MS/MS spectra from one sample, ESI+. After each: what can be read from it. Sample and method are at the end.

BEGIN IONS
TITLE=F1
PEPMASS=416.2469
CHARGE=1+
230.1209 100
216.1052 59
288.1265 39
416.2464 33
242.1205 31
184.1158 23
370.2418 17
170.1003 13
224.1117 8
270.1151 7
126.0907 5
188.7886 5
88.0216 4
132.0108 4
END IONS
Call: C21H38NO5S+ fits the precursor and fragments; [M+H]+ of C21H37NO5S. Structure not assigned. Retention time: 4.0 min.

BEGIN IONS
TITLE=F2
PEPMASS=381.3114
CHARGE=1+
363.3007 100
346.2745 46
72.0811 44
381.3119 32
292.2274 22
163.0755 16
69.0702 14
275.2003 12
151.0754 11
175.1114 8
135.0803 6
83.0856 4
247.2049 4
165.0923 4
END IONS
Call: C22H41N2O3+; most likely C22H40N2O3 as [M+H]+. No structure assigned. (p = 0.94). Retention time: 4.1 min.

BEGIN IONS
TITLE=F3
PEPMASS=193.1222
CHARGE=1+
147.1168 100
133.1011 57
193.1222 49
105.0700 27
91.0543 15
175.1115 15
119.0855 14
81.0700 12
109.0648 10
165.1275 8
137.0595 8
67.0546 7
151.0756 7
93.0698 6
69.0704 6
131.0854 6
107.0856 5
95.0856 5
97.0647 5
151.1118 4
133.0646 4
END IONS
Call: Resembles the [M+H-H2O]+ spectrum of Methyl jasmonate (CCC=CCC1C(=O)CCC1CC(=O)OC, m/z 207.1380); the precursor differs by -CH2. That gives C12H17O2+. The scaffold is a hypothesis. Retention time: 4.3 min.

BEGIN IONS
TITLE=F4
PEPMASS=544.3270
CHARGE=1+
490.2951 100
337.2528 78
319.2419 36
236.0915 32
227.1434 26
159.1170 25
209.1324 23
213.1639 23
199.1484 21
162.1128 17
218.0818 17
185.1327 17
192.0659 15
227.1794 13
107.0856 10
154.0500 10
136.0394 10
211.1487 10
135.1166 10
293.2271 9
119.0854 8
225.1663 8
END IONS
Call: C31H46NO7+; most likely C31H45NO7 as [M+H]+. No structure assigned. Class: Steroids and steroid derivatives. (p = 0.91). Retention time: 4.5 min.
Ranked candidates for C31H45NO7 [M+H]+: 17% CC(CCC(=O)Nc1ccc(O)c(C(=O)O)c1)C1CCC2C3C(O)CC4CC(O)CCC4(C)C3CC(O)C12C (in silico); 83% none of these

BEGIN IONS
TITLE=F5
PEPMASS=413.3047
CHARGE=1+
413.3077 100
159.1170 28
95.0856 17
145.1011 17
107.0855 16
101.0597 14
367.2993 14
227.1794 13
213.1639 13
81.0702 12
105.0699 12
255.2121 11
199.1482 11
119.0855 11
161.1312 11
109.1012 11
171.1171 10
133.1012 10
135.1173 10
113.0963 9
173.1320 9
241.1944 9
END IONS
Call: Assigned ions: 159.1170 C12H15+, 145.1011 C11H13+, 107.0855 C8H11+, 95.0856 C7H11+. Composition C27H41O3+; not identified further. Class: Steroids and steroid derivatives. (p = 1.00). Retention time: 4.5 min.

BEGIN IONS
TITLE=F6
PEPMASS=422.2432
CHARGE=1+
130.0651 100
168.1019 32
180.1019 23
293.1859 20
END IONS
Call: C25H32N3O3+; most likely C25H31N3O3 as [M+H]+. No structure assigned. (p = 0.90). Retention time: 4.2 min.

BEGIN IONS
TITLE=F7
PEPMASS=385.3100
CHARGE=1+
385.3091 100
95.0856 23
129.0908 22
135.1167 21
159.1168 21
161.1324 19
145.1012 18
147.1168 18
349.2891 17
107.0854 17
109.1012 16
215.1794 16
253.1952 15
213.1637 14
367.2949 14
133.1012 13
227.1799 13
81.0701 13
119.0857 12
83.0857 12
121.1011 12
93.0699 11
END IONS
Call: Peaks explained: 161.1324 C12H17+, 159.1168 C12H15+, 145.1012 C11H13+, 135.1167 C10H15+, 129.0908 C7H13O2+, 95.0856 C7H11+. Composition C26H41O2+; not identified further. Class: Steroids and steroid derivatives. (p = 1.00). Retention time: 4.2 min.

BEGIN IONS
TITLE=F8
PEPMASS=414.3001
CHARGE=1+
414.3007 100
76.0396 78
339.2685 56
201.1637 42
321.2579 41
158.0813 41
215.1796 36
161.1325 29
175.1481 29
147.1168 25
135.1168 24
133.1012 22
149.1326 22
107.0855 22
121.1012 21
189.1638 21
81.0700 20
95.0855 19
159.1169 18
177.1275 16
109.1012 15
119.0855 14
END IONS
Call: Composition C26H40NO3+; not identified further. Class: Steroids and steroid derivatives. (p = 1.00). Retention time: 4.3 min.

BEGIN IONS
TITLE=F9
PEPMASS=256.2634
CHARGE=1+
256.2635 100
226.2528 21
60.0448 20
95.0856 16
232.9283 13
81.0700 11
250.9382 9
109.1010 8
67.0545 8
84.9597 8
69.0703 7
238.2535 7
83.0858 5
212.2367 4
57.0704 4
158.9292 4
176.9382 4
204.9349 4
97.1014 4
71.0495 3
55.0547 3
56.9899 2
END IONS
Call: Fragment formulas: 226.2528 C15H32N+, 109.1010 C8H13+, 95.0856 C7H11+, 81.0700 C6H9+, 67.0545 C5H7+, 60.0448 C2H6NO+. Composition C16H34NO+; not identified further. (p = 1.00). Retention time: 4.6 min.

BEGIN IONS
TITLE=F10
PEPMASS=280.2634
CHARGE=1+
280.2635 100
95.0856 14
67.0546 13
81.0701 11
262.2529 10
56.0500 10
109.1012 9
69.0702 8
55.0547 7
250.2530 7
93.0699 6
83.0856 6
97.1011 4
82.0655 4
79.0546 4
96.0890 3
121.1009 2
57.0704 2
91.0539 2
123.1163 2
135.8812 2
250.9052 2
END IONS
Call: Fragments: 95.0856 C7H11+, 67.0546 C5H7+. Composition C18H34NO+; not identified further. (p = 0.99). Retention time: 4.6 min.

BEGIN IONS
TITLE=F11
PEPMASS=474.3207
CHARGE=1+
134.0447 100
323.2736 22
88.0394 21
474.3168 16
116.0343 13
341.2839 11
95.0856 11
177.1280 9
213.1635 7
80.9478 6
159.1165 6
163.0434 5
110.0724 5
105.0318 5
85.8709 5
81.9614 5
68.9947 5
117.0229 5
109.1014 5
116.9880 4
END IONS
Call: Ion formula probably C28H44NO5+. (p = 0.76). Retention time: 4.8 min.
Ranked candidates for C28H45NO6 [M+H-H2O]+: 29% aspartylolithocholic acid, CC(CCC(=O)NC(CC(=O)O)C(=O)O)C1CCC2C3CCC4CC(O)CCC4(C)C3CCC12C; 26% Lith-O-Asp, CC(CCC(=O)O)C1CCC2C3CCC4CC(OC(=O)C(N)CC(=O)O)CCC4(C)C3CCC12C; 45% none of these

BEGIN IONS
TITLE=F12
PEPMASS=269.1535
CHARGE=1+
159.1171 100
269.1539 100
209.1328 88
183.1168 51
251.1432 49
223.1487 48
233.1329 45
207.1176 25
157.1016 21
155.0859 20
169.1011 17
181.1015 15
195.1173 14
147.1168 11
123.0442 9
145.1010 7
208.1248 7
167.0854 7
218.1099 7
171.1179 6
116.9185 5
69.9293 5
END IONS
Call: Composition C18H21O2+; not identified further. (p = 0.99). Retention time: 4.0 min.

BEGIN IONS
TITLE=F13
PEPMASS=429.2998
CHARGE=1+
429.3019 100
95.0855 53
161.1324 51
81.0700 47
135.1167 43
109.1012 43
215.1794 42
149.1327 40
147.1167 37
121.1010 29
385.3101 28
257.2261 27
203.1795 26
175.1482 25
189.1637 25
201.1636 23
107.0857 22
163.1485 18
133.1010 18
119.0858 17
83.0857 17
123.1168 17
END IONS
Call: Fragment formulas: 161.1324 C12H17+, 135.1167 C10H15+, 95.0855 C7H11+. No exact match. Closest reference: a known compound, CC(CC(O)C(=O)O)C1CCC2C3C(O)CC4CC(O)CCC4(C)C3CCC12C ([M+H-2H2O]+ 373.2737), shifted by +56.0262 (+C3H4O). That gives C27H41O4+. The link is tentative. Retention time: 4.8 min.

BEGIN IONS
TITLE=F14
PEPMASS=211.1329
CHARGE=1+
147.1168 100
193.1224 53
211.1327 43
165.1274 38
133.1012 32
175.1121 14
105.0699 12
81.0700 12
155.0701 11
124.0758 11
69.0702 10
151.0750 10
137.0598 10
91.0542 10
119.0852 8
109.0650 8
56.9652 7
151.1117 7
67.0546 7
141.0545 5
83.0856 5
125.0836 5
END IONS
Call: Composition C12H19O3+; not identified further. (p = 1.00). Retention time: 4.3 min.

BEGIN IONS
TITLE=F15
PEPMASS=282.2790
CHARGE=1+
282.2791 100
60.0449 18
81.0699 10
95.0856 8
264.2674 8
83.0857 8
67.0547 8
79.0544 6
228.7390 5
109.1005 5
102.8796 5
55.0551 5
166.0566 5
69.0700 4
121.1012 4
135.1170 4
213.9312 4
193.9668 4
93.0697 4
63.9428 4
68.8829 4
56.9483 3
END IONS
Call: Assigned ions: 95.0856 C7H11+, 83.0857 C6H11+, 81.0699 C6H9+, 79.0544 C6H7+, 67.0547 C5H7+, 60.0449 C2H6NO+. Composition C18H36NO+; not identified further. (p = 1.00). Retention time: 4.8 min.

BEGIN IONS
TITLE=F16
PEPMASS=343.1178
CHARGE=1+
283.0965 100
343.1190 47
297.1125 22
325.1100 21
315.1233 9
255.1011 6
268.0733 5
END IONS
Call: Fragment formulas: 297.1125 C18H17O4+, 283.0965 C17H15O4+. Composition C19H19O6+; not identified further. (p = 1.00). Retention time: 4.1 min.

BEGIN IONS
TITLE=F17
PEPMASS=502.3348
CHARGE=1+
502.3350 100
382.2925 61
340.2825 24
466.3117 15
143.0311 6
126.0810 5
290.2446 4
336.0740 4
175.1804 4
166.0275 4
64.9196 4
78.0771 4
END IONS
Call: C24H49NNaO8+; most likely C24H49NO8 as [M+Na]+. No structure assigned. Another ion of the same compound would help confirm this. (p = 0.91). Retention time: 4.6 min.

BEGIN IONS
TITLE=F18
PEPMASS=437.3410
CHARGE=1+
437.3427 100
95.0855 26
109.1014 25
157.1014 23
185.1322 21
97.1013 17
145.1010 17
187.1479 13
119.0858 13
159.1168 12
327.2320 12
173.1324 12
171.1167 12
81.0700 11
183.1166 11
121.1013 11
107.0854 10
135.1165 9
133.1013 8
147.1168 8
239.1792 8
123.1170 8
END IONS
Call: Assigned ions: 109.1014 C8H13+, 95.0855 C7H11+. Composition C30H45O2+; not identified further. (p = 1.00). Retention time: 4.6 min.

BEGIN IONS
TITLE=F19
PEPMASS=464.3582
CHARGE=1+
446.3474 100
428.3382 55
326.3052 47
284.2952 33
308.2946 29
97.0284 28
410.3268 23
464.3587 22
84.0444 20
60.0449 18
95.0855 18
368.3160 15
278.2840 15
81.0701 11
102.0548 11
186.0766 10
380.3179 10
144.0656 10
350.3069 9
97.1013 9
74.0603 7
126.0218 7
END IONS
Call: C24H50NO7+; most likely C24H49NO7 as [M+H]+. No structure assigned. (p = 0.97). Retention time: 4.8 min.

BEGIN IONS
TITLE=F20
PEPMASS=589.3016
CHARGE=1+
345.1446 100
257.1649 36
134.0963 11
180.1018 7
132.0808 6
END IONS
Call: Peaks explained: 345.1446 C18H21N2O5+, 257.1649 C16H21N2O+. C33H41N4O6+; most likely C33H40N4O6 as [M+H]+. No structure assigned. Class: Tetrapyrroles and derivatives. (p = 0.93). Retention time: 4.1 min.
Ranked candidates for C33H40N4O6 [M+H]+: 33% C=CC1=C(C)C(=O)NC1Cc1[nH]c(Cc2[nH]c3c(c2C)C(=O)CC3=C2NC(C(=O)O)C(C)C2CCC(=O)O)c(CC)c1C; 8% C=CC1=C(C)C(=O)NC1Cc1[nH]c(Cc2[nH]c3c(c2C)C(=O)CC3=C2NC(CC(=O)O)C(C)C2CC(=O)O)c(CC)c1C; 6% CC=C1C(Cc2[nH]c(Cc3[nH]c(CC4=NC(=O)C(CC)=C4C)c(C)c3CCC(=O)O)c(CCC(=O)O)c2C)=NC(=O)C1C; 53% none of these

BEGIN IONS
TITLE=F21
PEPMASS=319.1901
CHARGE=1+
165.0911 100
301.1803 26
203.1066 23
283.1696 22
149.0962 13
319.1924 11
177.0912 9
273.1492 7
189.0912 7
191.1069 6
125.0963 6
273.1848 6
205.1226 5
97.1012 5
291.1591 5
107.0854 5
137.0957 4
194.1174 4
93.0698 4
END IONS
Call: Assigned ions: 301.1803 C19H25O3+, 203.1066 C13H15O2+, 165.0911 C10H13O2+. Composition C19H27O4+; not identified further. (p = 1.00). Retention time: 4.3 min.

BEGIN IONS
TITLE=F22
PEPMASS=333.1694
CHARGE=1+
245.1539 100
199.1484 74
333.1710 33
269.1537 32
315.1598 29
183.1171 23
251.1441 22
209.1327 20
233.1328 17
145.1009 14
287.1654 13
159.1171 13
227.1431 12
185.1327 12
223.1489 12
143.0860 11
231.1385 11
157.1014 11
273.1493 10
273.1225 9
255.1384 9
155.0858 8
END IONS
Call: Fragments: 315.1598 C19H23O4+, 269.1537 C18H21O2+, 245.1539 C16H21O2+, 209.1327 C16H17+, 199.1484 C15H19+, 183.1171 C14H15+. Composition C19H25O5+; not identified further. (p = 0.99). Retention time: 4.0 min.

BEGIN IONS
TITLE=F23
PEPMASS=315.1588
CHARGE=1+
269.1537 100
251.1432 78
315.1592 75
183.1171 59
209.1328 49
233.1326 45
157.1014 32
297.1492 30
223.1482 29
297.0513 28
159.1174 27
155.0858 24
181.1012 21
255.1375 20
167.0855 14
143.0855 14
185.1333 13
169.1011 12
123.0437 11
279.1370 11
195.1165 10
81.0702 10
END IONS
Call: Assigned ions: 269.1537 C18H21O2+, 251.1432 C18H19O+. Composition C19H23O4+; not identified further. (p = 0.99) May be an in-source fragment of F22. Retention time: 4.0 min.

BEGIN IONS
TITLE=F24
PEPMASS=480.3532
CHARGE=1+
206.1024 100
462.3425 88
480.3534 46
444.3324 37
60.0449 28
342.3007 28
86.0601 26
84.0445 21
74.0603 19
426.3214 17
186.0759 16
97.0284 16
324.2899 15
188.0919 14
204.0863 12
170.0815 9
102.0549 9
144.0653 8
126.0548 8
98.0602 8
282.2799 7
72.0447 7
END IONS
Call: Composition C24H50NO8+; not identified further. (p = 0.98). Retention time: 4.6 min.

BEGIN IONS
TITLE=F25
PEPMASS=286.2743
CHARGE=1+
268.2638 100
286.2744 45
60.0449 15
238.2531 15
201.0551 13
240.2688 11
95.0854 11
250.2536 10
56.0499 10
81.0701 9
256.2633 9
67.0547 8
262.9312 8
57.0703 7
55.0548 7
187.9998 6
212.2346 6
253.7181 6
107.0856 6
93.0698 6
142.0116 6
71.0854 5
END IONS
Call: Peaks explained: 268.2638 C17H34NO+, 240.2688 C16H34N+, 238.2531 C16H32N+, 60.0449 C2H6NO+. C17H36NO2+; most likely C17H35NO2 as [M+H]+. No structure assigned. (p = 0.78). Retention time: 4.7 min.
Ranked candidates for C17H35NO2 [M+H]+: 11% 3-dehydro-15-methylhexadecasphinganine, CC(C)CCCCCCCCCCCC(=O)C(N)CO; 89% none of these

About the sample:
Source: Homo sapiens
Acquired on: Q Exactive
Run details: clinical group: rheumatoid arthritis; material: feces; treatment: Rox diet; time: day 0 of diet
Dataset: Pilot Data - Human Rheumatoid arthritis
Accession: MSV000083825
